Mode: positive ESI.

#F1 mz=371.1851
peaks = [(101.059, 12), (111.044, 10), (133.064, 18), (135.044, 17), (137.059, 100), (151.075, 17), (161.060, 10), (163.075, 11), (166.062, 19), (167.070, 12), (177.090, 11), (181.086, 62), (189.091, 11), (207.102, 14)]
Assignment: Composition C22H27O5+; not identified further. It comes off at 392 s.
Structure candidates for C22H28O6 [M+H-H2O]+, most likely first: COc1cc(CC2COCC2Cc2cc(OC)c(OC)c(OC)c2)ccc1O, p=10%; other, p=90%
Peak assignments: 101.059 C5H9O2+; 111.044 C6H7O2+; 133.064 C9H9O+; 135.044 C8H7O2+; 137.059 C8H9O2+; 151.075 C9H11O2+; 161.060 C10H9O2+; 163.075 C10H11O2+; 166.062 C9H10O3+•; 167.070 C9H11O3+; 177.090 C11H13O2+; 181.086 C10H13O3+; 189.091 C12H13O2+; 207.102 C12H15O3+

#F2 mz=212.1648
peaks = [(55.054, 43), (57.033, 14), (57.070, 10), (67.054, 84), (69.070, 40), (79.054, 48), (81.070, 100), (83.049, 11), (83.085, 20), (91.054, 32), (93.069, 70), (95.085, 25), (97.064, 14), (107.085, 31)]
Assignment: Composition C12H22NO2+; not identified further. It comes off at 407 s.
Structure candidates, most likely first: 12-amino-12-oxododecanoic acid, NC(=O)CCCCCCCCCCC(=O)O as [M+H-H2O]+ (in silico), p=6%; azacyclotridecane-2,13-dione, O=C1CCCCCCCCCCC(=O)N1 as [M+H]+, p=6%; other, p=88%
Peak assignments: 55.054 C4H7+; 57.033 C3H5O+; 57.070 C4H9+; 67.054 C5H7+; 69.070 C5H9+; 79.054 C6H7+; 81.070 C6H9+; 83.049 C5H7O+; 83.085 C6H11+; 91.054 C7H7+; 93.069 C7H9+; 95.085 C7H11+; 97.064 C6H9O+; 107.085 C8H11+

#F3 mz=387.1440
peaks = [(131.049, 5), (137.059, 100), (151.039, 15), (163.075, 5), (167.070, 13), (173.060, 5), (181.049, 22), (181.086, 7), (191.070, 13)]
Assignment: Composition C21H23O7+; not identified further. It comes off at 414 s.
Peak assignments: 131.049 C9H7O+; 137.059 C8H9O2+; 151.039 C8H7O3+; 163.075 C10H11O2+; 167.070 C9H11O3+; 173.060 C11H9O2+; 181.049 C9H9O4+; 181.086 C10H13O3+; 191.070 C11H11O3+

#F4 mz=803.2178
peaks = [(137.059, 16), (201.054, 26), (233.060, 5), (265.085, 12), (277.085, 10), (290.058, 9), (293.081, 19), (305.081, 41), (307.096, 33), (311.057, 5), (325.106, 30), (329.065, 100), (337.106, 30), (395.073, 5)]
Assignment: Not annotated. It comes off at 413 s.

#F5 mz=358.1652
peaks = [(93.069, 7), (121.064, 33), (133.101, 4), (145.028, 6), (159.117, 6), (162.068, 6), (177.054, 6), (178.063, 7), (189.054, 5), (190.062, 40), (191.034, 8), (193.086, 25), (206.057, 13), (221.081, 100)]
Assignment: Composition C20H24NO5+; not identified further. Class: Cinnamic acids and derivatives. It comes off at 410 s.
Peak assignments: 93.069 C7H9+; 121.064 C8H9O+; 133.101 C10H13+; 145.028 C9H5O2+; 159.117 C12H15+; 177.054 C10H9O3+; 189.054 C11H9O3+; 190.062 C11H10O3+•; 193.086 C11H13O3+; 206.057 C11H10O4+•; 221.081 C12H13O4+

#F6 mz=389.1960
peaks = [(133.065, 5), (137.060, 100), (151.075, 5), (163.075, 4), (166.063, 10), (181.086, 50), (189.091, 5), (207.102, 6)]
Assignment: Composition C22H29O6+; not identified further. It comes off at 391 s.
Peak assignments: 133.065 C9H9O+; 137.060 C8H9O2+; 151.075 C9H11O2+; 163.075 C10H11O2+; 166.063 C9H10O3+•; 181.086 C10H13O3+; 189.091 C12H13O2+; 207.102 C12H15O3+

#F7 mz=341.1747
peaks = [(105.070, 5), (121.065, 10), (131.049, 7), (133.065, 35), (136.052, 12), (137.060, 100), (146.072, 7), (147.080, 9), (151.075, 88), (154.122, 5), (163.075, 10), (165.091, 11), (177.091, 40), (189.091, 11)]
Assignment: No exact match. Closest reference: Secoisolariciresinol, COc1cc(CC(CO)C(CO)Cc2ccc(O)c(OC)c2)ccc1O ([M+H-2H2O]+ 327.1591), shifted by +14.0157 (+CH2). Ion formula C21H25O4+. Probably one more CH2 (methylated form or homolog); the site is not known. Treat the relationship as a lead only. It comes off at 392 s.
Peak assignments: 105.070 C8H9+; 121.065 C8H9O+; 131.049 C9H7O+; 133.065 C9H9O+; 136.052 C8H8O2+•; 137.060 C8H9O2+; 147.080 C10H11O+; 151.075 C9H11O2+; 163.075 C10H11O2+; 165.091 C10H13O2+; 177.091 C11H13O2+; 189.091 C12H13O2+

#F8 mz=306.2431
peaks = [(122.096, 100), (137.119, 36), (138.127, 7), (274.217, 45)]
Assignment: Composition C19H32NO2+; not identified further. It comes off at 413 s.
Peak assignments: 122.096 C8H12N+; 138.127 C9H16N+; 274.217 C18H28NO+

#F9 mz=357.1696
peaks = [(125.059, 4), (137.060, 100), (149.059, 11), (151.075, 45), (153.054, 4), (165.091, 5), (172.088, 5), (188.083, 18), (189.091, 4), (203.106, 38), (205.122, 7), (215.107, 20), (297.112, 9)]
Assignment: Composition C21H25O5+; not identified further. It comes off at 425 s.
Peak assignments: 125.059 C7H9O2+; 137.060 C8H9O2+; 149.059 C9H9O2+; 151.075 C9H11O2+; 153.054 C8H9O3+; 165.091 C10H13O2+; 188.083 C12H12O2+•; 189.091 C12H13O2+; 203.106 C13H15O2+; 205.122 C13H17O2+; 215.107 C14H15O2+; 297.112 C18H17O4+

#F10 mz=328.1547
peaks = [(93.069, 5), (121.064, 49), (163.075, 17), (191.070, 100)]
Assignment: Composition C19H22NO4+; not identified further. Class: Cinnamic acids and derivatives. It comes off at 397 s.
Peak assignments: 93.069 C7H9+; 121.064 C8H9O+; 163.075 C10H11O2+; 191.070 C11H11O3+

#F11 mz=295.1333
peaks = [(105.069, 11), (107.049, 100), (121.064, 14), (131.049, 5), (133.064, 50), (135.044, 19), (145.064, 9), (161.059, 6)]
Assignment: Composition C19H19O3+; not identified further. It comes off at 427 s.
Peak assignments: 105.069 C8H9+; 107.049 C7H7O+; 121.064 C8H9O+; 131.049 C9H7O+; 133.064 C9H9O+; 135.044 C8H7O2+; 145.064 C10H9O+; 161.059 C10H9O2+

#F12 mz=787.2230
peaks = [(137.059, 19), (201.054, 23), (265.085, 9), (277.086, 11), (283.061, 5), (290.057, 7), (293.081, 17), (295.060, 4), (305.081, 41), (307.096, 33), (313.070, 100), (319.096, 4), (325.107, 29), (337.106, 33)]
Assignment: Not annotated. It comes off at 428 s.

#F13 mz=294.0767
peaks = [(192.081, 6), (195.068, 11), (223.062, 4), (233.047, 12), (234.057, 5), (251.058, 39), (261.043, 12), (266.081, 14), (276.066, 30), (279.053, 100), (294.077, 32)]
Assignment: Ion C17H12NO4+, likely [M+H]+ of C17H11NO4; structure open. It comes off at 426 s.
Peak assignments: 192.081 C14H10N+; 195.068 C13H9NO+•; 251.058 C15H9NO3+•; 266.081 C16H12NO3+; 276.066 C17H10NO3+; 279.053 C16H9NO4+•; 294.077 C17H12NO4+ precursor

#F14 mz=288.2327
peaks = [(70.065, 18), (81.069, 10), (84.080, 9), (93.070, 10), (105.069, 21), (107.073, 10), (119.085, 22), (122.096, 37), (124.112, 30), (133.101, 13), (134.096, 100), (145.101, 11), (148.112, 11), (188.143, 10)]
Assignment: Composition C19H30NO+; not identified further. Another ion of the same compound would help confirm this. It comes off at 407 s.
Peak assignments: 70.065 C4H8N+; 81.069 C6H9+; 84.080 C5H10N+; 93.070 C7H9+; 105.069 C8H9+; 107.073 C7H9N+•; 119.085 C9H11+; 122.096 C8H12N+; 124.112 C8H14N+; 133.101 C10H13+; 134.096 C9H12N+; 145.101 C11H13+; 148.112 C10H14N+; 188.143 C13H18N+

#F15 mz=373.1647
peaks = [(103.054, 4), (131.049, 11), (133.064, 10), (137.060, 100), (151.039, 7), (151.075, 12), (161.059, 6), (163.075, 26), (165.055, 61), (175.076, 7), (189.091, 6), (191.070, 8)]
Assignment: Composition C21H25O6+; not identified further. It comes off at 425 s.
Structure candidates for C21H24O6 [M+H]+, most likely first: COc1cc(CC2COCC2Cc2cc(OC)c3c(c2)OCO3)ccc1O (in silico), p=7%; COc1cc(O)cc(CC2COCC2C(=O)c2ccc(OC)c(OC)c2)c1, p=4%; other, p=89%
Peak assignments: 103.054 C8H7+; 131.049 C9H7O+; 133.064 C9H9O+; 137.060 C8H9O2+; 151.039 C8H7O3+; 151.075 C9H11O2+; 161.059 C10H9O2+; 163.075 C10H11O2+; 165.055 C9H9O3+; 175.076 C11H11O2+; 189.091 C12H13O2+; 191.070 C11H11O3+

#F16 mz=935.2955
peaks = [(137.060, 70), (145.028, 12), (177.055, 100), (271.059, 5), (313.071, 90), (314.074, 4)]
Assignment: Unassigned. It comes off at 415 s.

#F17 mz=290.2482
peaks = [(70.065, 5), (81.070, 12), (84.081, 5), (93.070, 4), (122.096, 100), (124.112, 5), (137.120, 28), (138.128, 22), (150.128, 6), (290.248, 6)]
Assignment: Ion formula probably C19H32NO+. It comes off at 411 s.
Peak assignments: 70.065 C4H8N+; 81.070 C6H9+; 84.081 C5H10N+; 93.070 C7H9+; 122.096 C8H12N+; 124.112 C8H14N+; 138.128 C9H16N+; 150.128 C10H16N+; 290.248 C19H32NO+ precursor

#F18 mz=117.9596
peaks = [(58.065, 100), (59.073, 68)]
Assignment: Not annotated. It comes off at 427 s.

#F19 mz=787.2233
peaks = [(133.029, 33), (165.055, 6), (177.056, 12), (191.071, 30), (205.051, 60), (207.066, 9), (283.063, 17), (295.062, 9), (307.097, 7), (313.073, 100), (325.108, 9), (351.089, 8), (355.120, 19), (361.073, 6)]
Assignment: No annotation. It comes off at 397 s.

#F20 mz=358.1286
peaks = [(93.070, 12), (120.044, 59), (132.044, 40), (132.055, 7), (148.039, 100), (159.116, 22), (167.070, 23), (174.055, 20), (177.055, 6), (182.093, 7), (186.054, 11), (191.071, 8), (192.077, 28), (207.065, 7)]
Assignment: Ion C19H20NO6+, likely [M+H]+ of C19H19NO6; structure open. It comes off at 422 s.
Peak assignments: 93.070 C7H9+; 120.044 C7H6NO+; 132.044 C8H6NO+; 148.039 C8H6NO2+; 159.116 C12H15+; 167.070 C9H11O3+; 174.055 C10H8NO2+; 177.055 C10H9O3+; 186.054 C11H8NO2+; 191.071 C11H11O3+; 192.077 C11H12O3+•; 207.065 C11H11O4+

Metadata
Organism or sample type: Piper nigrum
Preparation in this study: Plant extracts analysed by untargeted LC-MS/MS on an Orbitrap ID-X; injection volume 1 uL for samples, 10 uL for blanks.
Sample: method: Orbitrap ID-X, LC-MS/MS
Project: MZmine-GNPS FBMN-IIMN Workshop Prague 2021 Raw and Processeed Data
